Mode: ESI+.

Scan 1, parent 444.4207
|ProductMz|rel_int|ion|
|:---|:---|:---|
|81.072|807||
|95.086|868|C7H11+|
|107.086|311|C8H11+|
|109.102|935|C8H13+|
|121.102|582|C9H13+|
|123.117|691|C9H15+|
|135.118|456|C10H15+|
|137.132|993|C10H17+|
|149.132|937|C11H17+|
|161.133|364|C12H17+|
|163.148|576|C12H19+|
|177.055|698||
|177.164|630|C13H21+|
|191.180|560|C14H23+|
|195.064|548||
|205.195|413|C15H25+|
|217.194|625|C16H25+|
|235.204|422|C16H27O+|
|409.381|999|C30H49+|
|427.390|812|C30H51O+|
|428.394|339||
|444.422|347|precursor|
Call: Ion C30H54NO+, likely [M+NH4]+ of C30H50O; structure open. Confidence 0.91. Eluted at 16.8 min.
Ranked candidates: 2,3-Oxidosqualene, CC(C)=CCCC(C)=CCCC(C)=CCCC=C(C)CCC=C(C)CCC1OC1(C)C as [M+NH4]+ 0.18; C=CC(C)(O)CCC=C(C)CCC=C(C)CCC=C(C)CCC=C(C)CCC=C(C)C as [M+NH4]+ 0.04; 12-hydroxysqualene, CC(C)=CCCC(C)=CCCC(C)=CCC(O)C=C(C)CCC=C(C)CCC=C(C)C as [M+NH4]+ 0.03; CC(C)=CCCC(C)(O)C1CCC2(C)C1CCC1C3(C)CCC(N)C(C)(C)C3CCC12C as [M+H]+ 0.03; something else 0.72

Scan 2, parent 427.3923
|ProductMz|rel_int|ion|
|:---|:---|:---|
|95.088|190||
|109.102|288|C8H13+|
|121.103|90|C9H13+|
|123.118|187|C9H15+|
|137.132|99|C10H17+|
|149.132|334|C11H17+|
|161.131|121|C12H17+|
|163.148|215|C12H19+|
|177.165|84|C13H21+|
|179.141|191|C12H19O+|
|189.164|119|C14H21+|
|191.179|466|C14H23+|
|203.178|172|C15H23+|
|205.194|196|C15H25+|
|206.201|87||
|207.171|178||
|217.194|162|C16H25+|
|219.211|250|C16H27+|
|247.242|85|C18H31+|
|409.380|481|C30H49+|
|410.383|178||
|427.390|999|precursor|
Call: Composition C30H51O+; not identified further. Class: Prenol lipids. Confidence 1.00. Eluted at 16.8 min.

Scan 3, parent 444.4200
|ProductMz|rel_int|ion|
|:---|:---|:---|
|81.072|802|C6H9+|
|95.086|768|C7H11+|
|107.086|304|C8H11+|
|109.101|862|C8H13+|
|121.101|556|C9H13+|
|123.116|582|C9H15+|
|135.117|516|C10H15+|
|137.133|787|C10H17+|
|149.132|853|C11H17+|
|161.132|289|C12H17+|
|163.148|487|C12H19+|
|177.054|371||
|177.164|451|C13H21+|
|191.179|595|C14H23+|
|195.065|360||
|205.194|418|C15H25+|
|217.195|386|C16H25+|
|219.211|287|C16H27+|
|409.382|988|C30H49+|
|410.384|272||
|427.393|999|C30H51O+|
|428.394|343||
Call: Composition C30H54NO+; not identified further. Class: Prenol lipids. Confidence 1.00. Eluted at 16.8 min.

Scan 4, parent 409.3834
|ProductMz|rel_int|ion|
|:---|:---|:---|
|95.087|98|C7H11+|
|109.102|178|C8H13+|
|121.102|77|C9H13+|
|123.117|83|C9H15+|
|135.116|77|C10H15+|
|137.132|191|C10H17+|
|149.132|209|C11H17+|
|163.147|170|C12H19+|
|175.148|84|C13H19+|
|177.163|94|C13H21+|
|189.162|118|C14H21+|
|191.179|285|C14H23+|
|203.178|150|C15H23+|
|205.196|108|C15H25+|
|217.195|139|C16H25+|
|219.211|101|C16H27+|
|231.209|79|C17H27+|
|245.223|65||
|257.226|94|C19H29+|
|259.240|91|C19H31+|
|271.240|150|C20H31+|
|409.382|999|precursor|
Call: Composition C30H49+; not identified further. Confidence 1.00. Eluted at 16.9 min.

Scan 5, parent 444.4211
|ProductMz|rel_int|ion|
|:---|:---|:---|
|81.071|827|C6H9+|
|95.086|846|C7H11+|
|107.086|295|C8H11+|
|109.102|982|C8H13+|
|121.101|606|C9H13+|
|123.117|685|C9H15+|
|135.117|566|C10H15+|
|137.133|999|C10H17+|
|147.117|249|C11H15+|
|149.132|880|C11H17+|
|161.132|298|C12H17+|
|163.148|497|C12H19+|
|177.163|500|C13H21+|
|189.163|244|C14H21+|
|191.179|455|C14H23+|
|203.179|307|C15H23+|
|205.195|425|C15H25+|
|217.195|415|C16H25+|
|219.209|235|C16H27+|
|409.382|473|C30H49+|
|427.393|618|C30H51O+|
|444.418|241|precursor|
Call: Composition C30H54NO+; not identified further. Class: Prenol lipids. Confidence 1.00. Eluted at 16.9 min.
Ranked candidates: 2,3-Oxidosqualene, CC(C)=CCCC(C)=CCCC(C)=CCCC=C(C)CCC=C(C)CCC1OC1(C)C as [M+NH4]+ 0.26; CC(C)=CCCC(C)(O)C1CCC2(C)C1CCC1C3(C)CCC(N)C(C)(C)C3CCC12C as [M+H]+ 0.04; something else 0.70

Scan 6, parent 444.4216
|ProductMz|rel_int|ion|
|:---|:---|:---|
|81.071|821|C6H9+|
|95.087|842|C7H11+|
|107.086|313|C8H11+|
|109.102|896|C8H13+|
|121.102|591|C9H13+|
|123.117|660|C9H15+|
|135.117|599|C10H15+|
|137.133|999|C10H17+|
|147.117|262|C11H15+|
|149.133|923|C11H17+|
|161.133|351|C12H17+|
|163.148|571|C12H19+|
|175.148|255|C13H19+|
|177.164|608|C13H21+|
|189.163|276|C14H21+|
|191.179|463|C14H23+|
|203.180|336|C15H23+|
|205.195|478|C15H25+|
|217.195|442|C16H25+|
|409.382|409|C30H49+|
|427.392|501|C30H51O+|
|444.419|286|precursor|
Call: Composition C30H54NO+; not identified further. Class: Prenol lipids. Confidence 1.00. Eluted at 16.9 min.
Ranked candidates: 2,3-Oxidosqualene, CC(C)=CCCC(C)=CCCC(C)=CCCC=C(C)CCC=C(C)CCC1OC1(C)C as [M+NH4]+ 0.26; CC(C)=CCCC(C)(O)C1CCC2(C)C1CCC1C3(C)CCC(N)C(C)(C)C3CCC12C as [M+H]+ 0.04; something else 0.70

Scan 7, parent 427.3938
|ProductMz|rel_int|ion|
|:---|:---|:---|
|81.072|104||
|95.087|226|C7H11+|
|109.102|264|C8H13+|
|121.101|110|C9H13+|
|123.117|211|C9H15+|
|135.117|211|C10H15+|
|137.132|226|C10H17+|
|149.133|263|C11H17+|
|163.148|200|C12H19+|
|177.164|195|C13H21+|
|179.141|115|C12H19O+|
|189.165|97|C14H21+|
|191.179|296|C14H23+|
|203.179|153|C15H23+|
|205.194|159|C15H25+|
|207.174|93|C14H23O+|
|217.195|175|C16H25+|
|219.210|187|C16H27+|
|235.205|105|C16H27O+|
|409.382|364|C30H49+|
|410.385|119||
|427.393|999|precursor|
Call: Composition C30H51O+; not identified further. Class: Prenol lipids. Confidence 1.00. Eluted at 16.9 min.

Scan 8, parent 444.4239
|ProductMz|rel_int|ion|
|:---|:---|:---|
|81.072|779||
|95.087|766|C7H11+|
|107.086|288|C8H11+|
|109.102|801|C8H13+|
|121.102|579|C9H13+|
|123.118|652|C9H15+|
|135.117|611|C10H15+|
|137.133|999|C10H17+|
|149.133|985|C11H17+|
|161.133|340|C12H17+|
|163.149|576|C12H19+|
|175.148|288|C13H19+|
|177.164|649|C13H21+|
|189.164|304|C14H21+|
|191.180|458|C14H23+|
|203.180|346|C15H23+|
|205.195|507|C15H25+|
|217.195|510|C16H25+|
|409.383|402|C30H49+|
|414.409|298|C29H52N+|
|427.394|446|C30H51O+|
|444.420|341|precursor|
Call: Composition C30H54NO+; not identified further. Class: Prenol lipids. Confidence 1.00. Eluted at 16.9 min.
Ranked candidates: 2,3-Oxidosqualene, CC(C)=CCCC(C)=CCCC(C)=CCCC=C(C)CCC=C(C)CCC1OC1(C)C as [M+NH4]+ 0.26; CC(C)=CCCC(C)(O)C1CCC2(C)C1CCC1C3(C)CCC(N)C(C)(C)C3CCC12C as [M+H]+ 0.04; something else 0.70

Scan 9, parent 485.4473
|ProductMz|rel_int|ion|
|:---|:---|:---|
|107.051|326||
|109.102|576|C8H13+|
|121.100|163|C9H13+|
|123.117|371|C9H15+|
|135.119|214||
|137.134|270|C10H17+|
|147.118|161|C11H15+|
|149.131|287|C11H17+|
|161.133|223|C12H17+|
|163.148|246|C12H19+|
|175.110|531|C12H15O+|
|177.127|999|C12H17O+|
|191.109|200||
|191.177|207|C14H23+|
|203.179|163|C15H23+|
|205.195|275|C15H25+|
|217.120|175||
|217.195|249|C16H25+|
|235.205|281|C16H27O+|
|285.258|150|C21H33+|
|409.384|205|C30H49+|
|423.323|477||
Call: Composition C32H57N2O+; not identified further. This ion alone may not settle the call. Confidence 0.97. Eluted at 16.9 min.

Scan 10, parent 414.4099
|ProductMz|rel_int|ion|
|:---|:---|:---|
|81.072|767||
|95.087|658|C7H11+|
|97.105|299||
|107.086|296|C8H11+|
|109.102|880|C8H13+|
|119.086|199|C9H11+|
|121.101|381|C9H13+|
|123.117|450|C9H15+|
|135.118|520|C10H15+|
|137.133|821|C10H17+|
|149.133|999|C11H17+|
|151.144|162||
|163.150|637||
|175.149|189|C13H19+|
|177.165|355|C13H21+|
|191.178|291|C14H23+|
|203.181|155|C15H23+|
|205.195|277|C15H25+|
|219.212|147|C16H27+|
|247.242|139|C18H31+|
|397.384|240|C29H49+|
|414.408|356|precursor|
Call: Composition C29H52N+; not identified further. Confidence 0.99. Eluted at 16.9 min.

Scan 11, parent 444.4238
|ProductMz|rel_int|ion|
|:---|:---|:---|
|81.072|706||
|95.087|632|C7H11+|
|109.102|756|C8H13+|
|121.102|515|C9H13+|
|123.118|612|C9H15+|
|135.118|618|C10H15+|
|137.133|999|C10H17+|
|149.133|959|C11H17+|
|161.133|355|C12H17+|
|163.148|540|C12H19+|
|175.148|284|C13H19+|
|177.164|637|C13H21+|
|189.164|284|C14H21+|
|191.180|453|C14H23+|
|203.180|353|C15H23+|
|205.195|521|C15H25+|
|217.195|516|C16H25+|
|235.206|307|C16H27O+|
|409.383|397|C30H49+|
|414.409|293|C29H52N+|
|427.393|430|C30H51O+|
|444.420|333|precursor|
Call: Composition C30H54NO+; not identified further. Confidence 1.00. Eluted at 16.9 min.

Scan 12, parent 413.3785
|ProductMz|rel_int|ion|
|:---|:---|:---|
|95.087|124|C7H11+|
|97.102|82|C7H13+|
|109.102|182|C8H13+|
|121.101|100|C9H13+|
|123.117|186|C9H15+|
|135.117|143|C10H15+|
|149.132|297|C11H17+|
|161.134|93|C12H17+|
|163.148|575|C12H19+|
|175.148|137|C13H19+|
|177.164|178|C13H21+|
|189.164|124|C14H21+|
|191.179|118|C14H23+|
|205.195|98|C15H25+|
|219.210|398|C16H27+|
|220.213|80||
|233.226|150|C17H29+|
|271.241|176|C20H31+|
|329.282|105|C23H37O+|
|395.366|336|C29H47+|
|396.370|108||
|413.377|999|precursor|
Call: Ion C29H49O+, likely [M+H]+ of C29H48O; structure open. Confidence 0.74. Eluted at 17.0 min.

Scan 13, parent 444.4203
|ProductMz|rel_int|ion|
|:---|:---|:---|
|81.072|423||
|95.086|523|C7H11+|
|107.085|235|C8H11+|
|109.101|613|C8H13+|
|121.101|282|C9H13+|
|123.118|387|C9H15+|
|135.117|388|C10H15+|
|137.133|688|C10H17+|
|149.134|533|C11H17+|
|161.133|240|C12H17+|
|163.148|366|C12H19+|
|177.055|412||
|177.163|394|C13H21+|
|189.163|314|C14H21+|
|191.180|364|C14H23+|
|195.066|401||
|203.178|253|C15H23+|
|205.194|290|C15H25+|
|217.194|282|C16H25+|
|409.382|999|C30H49+|
|410.383|369||
|427.392|493|C30H51O+|
Call: Ion C30H54NO+, likely [M+NH4]+ of C30H50O; structure open. Confidence 0.93. Eluted at 17.0 min.
Ranked candidates: 2,3-Oxidosqualene, CC(C)=CCCC(C)=CCCC(C)=CCCC=C(C)CCC=C(C)CCC1OC1(C)C as [M+NH4]+ 0.18; C=CC(C)(O)CCC=C(C)CCC=C(C)CCC=C(C)CCC=C(C)CCC=C(C)C as [M+NH4]+ 0.04; 12-hydroxysqualene, CC(C)=CCCC(C)=CCCC(C)=CCC(O)C=C(C)CCC=C(C)CCC=C(C)C as [M+NH4]+ 0.03; CC(C)=CCCC(C)(O)C1CCC2(C)C1CCC1C3(C)CCC(N)C(C)(C)C3CCC12C as [M+H]+ 0.03; something else 0.72

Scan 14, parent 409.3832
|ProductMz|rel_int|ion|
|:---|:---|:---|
|81.071|84|C6H9+|
|95.085|60|C7H11+|
|109.101|179|C8H13+|
|121.100|63|C9H13+|
|123.117|58|C9H15+|
|135.117|109|C10H15+|
|137.134|140|C10H17+|
|147.119|56||
|149.133|93|C11H17+|
|163.149|94|C12H19+|
|177.165|78|C13H21+|
|189.163|77|C14H21+|
|191.177|115|C14H23+|
|203.179|105|C15H23+|
|205.194|97|C15H25+|
|217.193|126|C16H25+|
|257.225|58|C19H29+|
|259.241|112|C19H31+|
|271.238|95|C20H31+|
|285.259|74|C21H33+|
|299.271|56|C22H35+|
|409.382|999||
Call: Composition C30H49+; not identified further. Confidence 1.00. Eluted at 17.1 min.

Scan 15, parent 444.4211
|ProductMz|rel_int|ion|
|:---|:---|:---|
|81.072|180|C6H9+|
|95.086|237|C7H11+|
|109.101|248|C8H13+|
|121.102|146|C9H13+|
|123.117|216|C9H15+|
|135.117|248|C10H15+|
|137.133|323|C10H17+|
|149.023|198||
|149.132|255|C11H17+|
|161.132|167|C12H17+|
|163.147|172|C12H19+|
|175.148|134|C13H19+|
|177.164|185|C13H21+|
|189.163|196|C14H21+|
|191.179|382|C14H23+|
|203.180|173|C15H23+|
|205.194|117|C15H25+|
|217.194|185|C16H25+|
|259.242|130|C19H31+|
|409.382|999|C30H49+|
|410.385|286||
|427.396|286|C30H51O+|
Call: Ion C30H54NO+, likely [M+NH4]+ of C30H50O; structure open. Class: Prenol lipids. Confidence 0.88. Eluted at 17.1 min.

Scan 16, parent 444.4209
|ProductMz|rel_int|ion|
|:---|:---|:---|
|81.071|412|C6H9+|
|95.087|421|C7H11+|
|107.086|242|C8H11+|
|109.102|506|C8H13+|
|121.101|330|C9H13+|
|123.118|427|C9H15+|
|135.117|480|C10H15+|
|137.133|520|C10H17+|
|147.117|236|C11H15+|
|149.133|592|C11H17+|
|161.132|252|C12H17+|
|163.148|561|C12H19+|
|175.149|373|C13H19+|
|177.164|670|C13H21+|
|189.163|279|C14H21+|
|191.180|578|C14H23+|
|203.179|353|C15H23+|
|217.196|302|C16H25+|
|231.210|246|C17H27+|
|409.382|999|C30H49+|
|410.385|332||
|427.392|219|C30H51O+|
Call: Ion C30H54NO+, likely [M+NH4]+ of C30H50O; structure open. Class: Prenol lipids. Confidence 0.88. Eluted at 17.1 min.

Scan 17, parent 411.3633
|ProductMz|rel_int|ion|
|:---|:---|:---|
|95.087|18|C7H11+|
|97.066|137|C6H9O+|
|97.102|15|C7H13+|
|109.066|149|C7H9O+|
|109.102|22|C8H13+|
|123.081|14|C8H11O+|
|123.118|14|C9H15+|
|135.117|14|C10H15+|
|137.133|18|C10H17+|
|149.133|19|C11H17+|
|163.148|19|C12H19+|
|175.149|18|C13H19+|
|191.181|11|C14H23+|
|203.181|11|C15H23+|
|271.209|12||
|273.221|14|C19H29O+|
|299.236|34|C21H31O+|
|313.252|59|C22H33O+|
|314.254|15||
|393.348|13|C29H45+|
|409.382|54||
|411.362|999|precursor|
Call: Ion C29H47O+, likely [M+H]+ of C29H46O; structure open. Class: Steroids and steroid derivatives. Confidence 0.98. Eluted at 17.1 min.

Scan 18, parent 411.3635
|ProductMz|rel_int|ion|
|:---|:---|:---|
|95.087|16|C7H11+|
|97.066|108|C6H9O+|
|97.103|13|C7H13+|
|109.066|118|C7H9O+|
|109.101|23|C8H13+|
|111.117|15|C8H15+|
|121.102|11|C9H13+|
|123.081|12|C8H11O+|
|123.117|13|C9H15+|
|135.117|14|C10H15+|
|137.132|13|C10H17+|
|149.132|19|C11H17+|
|163.149|14|C12H19+|
|191.179|17|C14H23+|
|203.179|12|C15H23+|
|205.194|13|C15H25+|
|217.195|12|C16H25+|
|271.205|12|C19H27O+|
|299.237|27|C21H31O+|
|313.252|53|C22H33O+|
|409.383|55||
|411.362|999|precursor|
Call: Ion C29H47O+, likely [M+H]+ of C29H46O; structure open. Class: Steroids and steroid derivatives. Confidence 0.99. Eluted at 17.2 min.

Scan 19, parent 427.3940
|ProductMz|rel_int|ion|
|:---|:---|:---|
|95.086|253|C7H11+|
|109.102|589|C8H13+|
|121.102|198|C9H13+|
|123.117|285|C9H15+|
|135.117|270|C10H15+|
|137.133|233|C10H17+|
|149.133|379|C11H17+|
|163.149|362|C12H19+|
|177.163|196|C13H21+|
|179.143|133|C12H19O+|
|189.163|176|C14H21+|
|191.180|748|C14H23+|
|203.179|267|C15H23+|
|205.195|676|C15H25+|
|217.195|248|C16H25+|
|219.210|786|C16H27+|
|409.380|516|C30H49+|
|410.384|213||
|411.362|624|C29H47O+|
|412.365|192||
|425.375|547||
|427.392|999|precursor|
Call: Composition C30H51O+; not identified further. Class: Prenol lipids. Confidence 1.00. Eluted at 17.2 min.

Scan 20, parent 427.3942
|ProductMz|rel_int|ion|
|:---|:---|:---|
|95.087|276|C7H11+|
|109.102|427|C8H13+|
|121.102|115|C9H13+|
|123.117|223|C9H15+|
|135.118|181|C10H15+|
|137.133|131|C10H17+|
|149.133|302|C11H17+|
|163.149|314|C12H19+|
|177.164|113|C13H21+|
|191.180|648|C14H23+|
|203.180|164|C15H23+|
|205.195|629|C15H25+|
|206.199|109||
|217.194|169|C16H25+|
|219.211|686|C16H27+|
|220.214|129||
|409.383|479|C30H49+|
|410.385|152||
|411.362|455|C29H47O+|
|412.365|144||
|425.377|129||
|427.393|999|precursor|
Call: Composition C30H51O+; not identified further. Class: Prenol lipids. Confidence 1.00. Eluted at 17.2 min.

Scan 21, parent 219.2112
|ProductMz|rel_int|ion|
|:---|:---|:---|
|81.073|25||
|93.073|58||
|95.088|232||
|107.087|181|C8H11+|
|109.101|225|C8H13+|
|111.116|143|C8H15+|
|121.104|96||
|123.117|402|C9H15+|
|124.123|42||
|135.118|233|C10H15+|
|136.119|50||
|137.131|60|C10H17+|
|149.133|434|C11H17+|
|149.157|26||
|150.135|52||
|160.090|26||
|163.149|459|C12H19+|
|164.150|38||
|177.161|79||
|183.102|26||
|202.163|26||
|219.211|999|precursor|
Call: Composition C16H27+; not identified further. Confidence 1.00. Eluted at 17.3 min.

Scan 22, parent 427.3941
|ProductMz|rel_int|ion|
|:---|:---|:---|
|81.072|110||
|95.087|333|C7H11+|
|109.102|411|C8H13+|
|111.118|115|C8H15+|
|121.102|190|C9H13+|
|123.117|286|C9H15+|
|135.117|348|C10H15+|
|137.133|188|C10H17+|
|149.133|517|C11H17+|
|163.148|381|C12H19+|
|177.164|235|C13H21+|
|189.163|146|C14H21+|
|191.179|999|C14H23+|
|203.180|170|C15H23+|
|205.195|676|C15H25+|
|217.195|263|C16H25+|
|219.211|417|C16H27+|
|287.277|116||
|409.381|345|C30H49+|
|410.387|144||
|425.377|184||
|427.392|882|precursor|
Call: Composition C30H51O+; not identified further. Class: Prenol lipids. Confidence 1.00. Eluted at 17.3 min.

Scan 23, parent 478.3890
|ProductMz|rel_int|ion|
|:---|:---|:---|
|145.029|38||
|177.054|736|C10H9O3+|
|178.058|72||
|195.065|999|C10H11O4+|
|196.069|110||
|461.363|615|C29H49O4+|
|462.363|173||
|463.371|34||
Call: Ion C29H52NO4+, likely [M+NH4]+ of C29H48O4; structure open. Class: Cinnamic acids and derivatives. Confidence 0.99. Eluted at 17.4 min.
Ranked candidates for C29H48O4 [M+NH4]+: nonadecyl (E)-3-(4-hydroxy-3-methoxyphenyl)prop-2-enoate, CCCCCCCCCCCCCCCCCCCOC(=O)C=Cc1ccc(O)c(OC)c1 0.43; something else 0.57

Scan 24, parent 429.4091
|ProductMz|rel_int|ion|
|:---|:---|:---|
|95.086|117|C7H11+|
|109.102|160|C8H13+|
|123.117|148|C9H15+|
|135.117|111|C10H15+|
|137.132|128|C10H17+|
|139.112|126|C9H15O+|
|149.133|232|C11H17+|
|151.147|69|C11H19+|
|163.147|145|C12H19+|
|177.163|107|C13H21+|
|191.180|183|C14H23+|
|205.195|234|C15H25+|
|217.196|73|C16H25+|
|219.210|118|C16H27+|
|235.205|68|C16H27O+|
|249.220|77|C17H29O+|
|287.271|69|C21H35+|
|343.333|166|C25H43+|
|409.382|136||
|410.380|68||
|427.392|221||
|429.408|999|precursor|
Call: Composition C30H53O+; not identified further. Confidence 0.99. Eluted at 17.5 min.

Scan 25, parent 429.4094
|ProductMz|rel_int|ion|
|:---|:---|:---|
|95.086|74|C7H11+|
|109.101|139|C8H13+|
|121.102|63|C9H13+|
|123.117|80|C9H15+|
|135.118|73|C10H15+|
|137.133|117|C10H17+|
|139.112|120|C9H15O+|
|149.132|147|C11H17+|
|163.147|93|C12H19+|
|177.164|59|C13H21+|
|179.142|55|C12H19O+|
|191.181|113|C14H23+|
|205.195|137|C15H25+|
|217.194|75|C16H25+|
|219.210|109|C16H27+|
|235.205|141|C16H27O+|
|249.221|77|C17H29O+|
|343.335|260|C25H43+|
|344.338|101||
|409.381|118||
|427.390|176||
|429.408|999|precursor|
Call: Best ion formula, uncertain: C30H53O+. This ion alone may not settle the call. Confidence 0.54. Eluted at 17.5 min.

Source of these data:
Mass spectrometer: Maxis II q-TOF
Preparation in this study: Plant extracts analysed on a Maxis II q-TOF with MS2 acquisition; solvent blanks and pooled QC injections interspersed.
This injection: run type: pooled QC
Data set: Various plant parts
MassIVE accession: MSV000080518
